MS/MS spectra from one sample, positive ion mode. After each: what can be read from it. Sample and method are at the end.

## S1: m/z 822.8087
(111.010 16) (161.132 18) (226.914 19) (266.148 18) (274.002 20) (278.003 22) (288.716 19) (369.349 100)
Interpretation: No annotation.

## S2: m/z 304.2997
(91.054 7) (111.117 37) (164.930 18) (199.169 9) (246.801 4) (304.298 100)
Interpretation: The ion is C21H38N+.
Peak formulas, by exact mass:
304.298 C21H38N+ precursor
111.117 C8H15+
91.054 C7H7+

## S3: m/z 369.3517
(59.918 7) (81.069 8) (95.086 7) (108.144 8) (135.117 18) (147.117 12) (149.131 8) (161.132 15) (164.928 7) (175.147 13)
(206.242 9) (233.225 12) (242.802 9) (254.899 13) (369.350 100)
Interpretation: The ion is C27H45+.
Peak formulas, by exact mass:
369.350 C27H45+ precursor
233.225 C17H29+
175.147 C13H19+
161.132 C12H17+
149.131 C11H17+
147.117 C11H15+
135.117 C10H15+
95.086 C7H11+
81.069 C6H9+

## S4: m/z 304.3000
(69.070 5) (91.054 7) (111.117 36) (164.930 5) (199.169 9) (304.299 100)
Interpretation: The ion is C21H38N+.
Peak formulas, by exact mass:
304.299 C21H38N+ precursor
111.117 C8H15+
91.054 C7H7+
69.070 C5H9+

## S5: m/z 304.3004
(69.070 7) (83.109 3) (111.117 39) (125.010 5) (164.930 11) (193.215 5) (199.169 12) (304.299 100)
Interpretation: The ion is C21H38N+.
Peak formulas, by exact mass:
304.299 C21H38N+ precursor
111.117 C8H15+
69.070 C5H9+

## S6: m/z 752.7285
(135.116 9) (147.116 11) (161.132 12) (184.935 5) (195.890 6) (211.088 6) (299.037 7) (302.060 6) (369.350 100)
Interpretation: Fragments are those of a cholesteryl ester. Mass fits CE 24:1, C51H90O2, as [M+NH4]+.
Peak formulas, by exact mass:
369.350 C27H45+
161.132 C12H17+
147.116 C11H15+
135.116 C10H15+

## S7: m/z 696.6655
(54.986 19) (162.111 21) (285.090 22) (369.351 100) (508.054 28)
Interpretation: CE 20:1, C47H82O2, [M+NH4]+; cholesteryl ester by its class-specific fragments.
Peak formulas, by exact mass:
369.351 C27H45+

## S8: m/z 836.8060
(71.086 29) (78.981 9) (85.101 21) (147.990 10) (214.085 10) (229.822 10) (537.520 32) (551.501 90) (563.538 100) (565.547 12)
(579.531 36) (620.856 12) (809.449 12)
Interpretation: Likely formula C53H102O5 ([M+NH4]+, ion C53H106NO5+).
Peak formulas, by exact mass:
579.531 C37H71O4+
563.538 C37H71O3+
551.501 C35H67O4+
537.520 C35H69O3+
85.101 C6H13+
71.086 C5H11+

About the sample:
Organism or sample type: Homo sapiens
Acquired on: Thermo Q Exactive Orbitrap
Strain: CWR22res
Material: prostate cancer cells
Extract: butanol-methanol 1:1
Genotype: empty vector control
Sample metadata: condition: CWR22res_EV; chromatography: Reversed phase; Acquity CSH C18 (100 x 2.1mm, 1.7um)
Title: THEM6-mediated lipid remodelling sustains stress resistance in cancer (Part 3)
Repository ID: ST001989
